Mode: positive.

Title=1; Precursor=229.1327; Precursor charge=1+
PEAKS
mz=130.065 | y=3.9
mz=132.079 | y=4.3
mz=136.063 | y=8.1
mz=137.069 | y=5.0
mz=159.091 | y=21.4 | label=C10H11N2+
mz=160.095 | y=3.0
mz=185.105 | y=7.2
mz=186.114 | y=4.0
mz=213.101 | y=13.8 | label=C13H13N2O+
mz=214.109 | y=100.0 | label=C13H14N2O+•
mz=215.113 | y=15.2
mz=229.132 | y=59.3 | label=C14H17N2O+ (precursor)
END
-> Ion formula C14H17N2O+; adduct and structure open. Class: Diazines. Estimated probability 1.00. tR 6.8 min.

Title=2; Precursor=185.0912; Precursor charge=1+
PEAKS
mz=95.060 | y=6.6 | label=C5H7N2+
mz=97.043 | y=5.9
mz=97.075 | y=18.3 | label=C5H9N2+
mz=97.963 | y=5.6
mz=98.059 | y=33.1 | label=C5H8NO+
mz=100.932 | y=5.5
mz=103.056 | y=13.8
mz=109.070 | y=13.6
mz=110.072 | y=100.0
mz=111.077 | y=12.0
mz=113.033 | y=7.3
mz=113.965 | y=6.6
mz=116.971 | y=6.8
mz=120.053 | y=7.0
mz=120.080 | y=9.3
mz=125.075 | y=20.9
mz=125.960 | y=5.7
mz=126.095 | y=5.6
mz=130.064 | y=10.7
mz=130.107 | y=7.6
mz=131.974 | y=19.8
mz=136.951 | y=11.5
mz=137.065 | y=24.1
mz=138.076 | y=5.9
mz=138.962 | y=6.2
mz=139.086 | y=38.8 | label=C7H11N2O+
mz=140.089 | y=10.0
mz=144.078 | y=5.7
mz=154.959 | y=5.5
mz=155.080 | y=7.7 | label=C7H11N2O2+
mz=156.071 | y=8.6
mz=157.098 | y=24.8
mz=161.081 | y=5.6
mz=167.078 | y=10.6
mz=181.952 | y=7.1
mz=183.094 | y=8.6
END
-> Likely formula C8H12N2O3 ([M+H]+, ion C8H13N2O3+). Estimated probability 0.91. tR 1.9 min.

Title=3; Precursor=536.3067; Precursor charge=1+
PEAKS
mz=126.055 | y=3.1
mz=167.115 | y=3.6
mz=183.112 | y=8.6 | label=C9H15N2O2+
mz=195.109 | y=5.1
mz=229.154 | y=100.0 | label=C11H21N2O3+
mz=230.158 | y=13.0
mz=263.140 | y=3.4
mz=326.207 | y=52.8 | label=C16H28N3O4+
mz=327.210 | y=11.1
mz=435.221 | y=3.5
END
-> Likely formula C26H41N5O7 ([M+H]+, ion C26H42N5O7+). Class: Polypeptides. Estimated probability 0.97. tR 5.7 min.
Candidates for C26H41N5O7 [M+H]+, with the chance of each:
CCC(C)C(NC(=O)C1CCCN1C(=O)C1CCCN1C(=O)C(NC(=O)C1CCC(=O)N1)C(C)C)C(=O)O (in silico): 10%
CC(C)CC(NC(=O)C1CCCN1C(=O)C1CCCN1C(=O)C(NC(=O)C1CCC(=O)N1)C(C)C)C(=O)O (in silico): 6%
other: 84%

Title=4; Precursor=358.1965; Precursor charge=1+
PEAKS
mz=110.071 | y=11.6 | label=C5H8N3+
mz=112.088 | y=6.4
mz=113.073 | y=6.0
mz=129.101 | y=41.3 | label=C6H13N2O+
mz=130.048 | y=8.3
mz=136.077 | y=12.7
mz=143.082 | y=5.3
mz=143.117 | y=23.0 | label=C7H15N2O+
mz=144.120 | y=6.6
mz=148.062 | y=7.4
mz=155.079 | y=6.8
mz=171.076 | y=7.3 | label=C7H11N2O3+
mz=173.091 | y=7.4 | label=C7H13N2O3+
mz=175.121 | y=9.4
mz=183.148 | y=73.6 | label=C10H19N2O+
mz=184.153 | y=10.5
mz=185.101 | y=10.3
mz=188.111 | y=6.6
mz=189.086 | y=100.0 | label=C7H13N2O4+
mz=190.088 | y=7.6
mz=195.081 | y=5.4 | label=C14H11O+
mz=210.165 | y=6.1
mz=211.110 | y=5.1
mz=211.144 | y=11.4 | label=C11H19N2O2+
mz=212.131 | y=5.8
mz=214.117 | y=7.6 | label=C9H16N3O3+
mz=226.152 | y=9.5
mz=229.081 | y=8.1 | label=C9H13N2O5+
mz=241.126 | y=5.6
mz=243.168 | y=5.8 | label=C12H23N2O3+
mz=244.128 | y=15.5 | label=C10H18N3O4+
mz=246.139 | y=5.4
mz=254.160 | y=11.6 | label=C10H24NO6+
mz=255.120 | y=5.5
mz=261.139 | y=6.7
mz=326.148 | y=5.2
END
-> Likely formula C16H27N3O6 ([M+H]+, ion C16H28N3O6+). Estimated probability 0.91. tR 2.4 min.

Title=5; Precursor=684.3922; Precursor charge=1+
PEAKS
mz=133.060 | y=3.0
mz=155.081 | y=4.3 | label=C7H11N2O2+
mz=185.164 | y=5.1 | label=C10H21N2O+
mz=213.087 | y=7.8
mz=213.160 | y=3.0
mz=215.138 | y=14.4 | label=C10H19N2O3+
mz=217.118 | y=9.2
mz=226.154 | y=3.0
mz=230.113 | y=100.0
mz=231.116 | y=11.3
mz=243.133 | y=81.9
mz=244.135 | y=11.5
mz=254.149 | y=6.1 | label=C12H20N3O3+
mz=329.181 | y=7.0 | label=C14H25N4O5+
mz=356.217 | y=41.0
mz=357.220 | y=8.1
mz=427.291 | y=5.1
mz=455.285 | y=8.0
mz=470.259 | y=3.8
END
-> Likely formula C31H53N7O10 ([M+H]+, ion C31H54N7O10+). Class: Carboxylic acids and derivatives. Estimated probability 0.93. tR 4.4 min.

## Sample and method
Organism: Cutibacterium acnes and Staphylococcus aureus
Instrument: maXis
Sample metadata: method: C18 reversed phase, ESI positive, maXis Q-TOF; setting: anaerobic culture; medium: BHI liquid medium; material: culture supernatant XAD16 extract; treatment: coculture; strain: KPA171202 and JE2
Data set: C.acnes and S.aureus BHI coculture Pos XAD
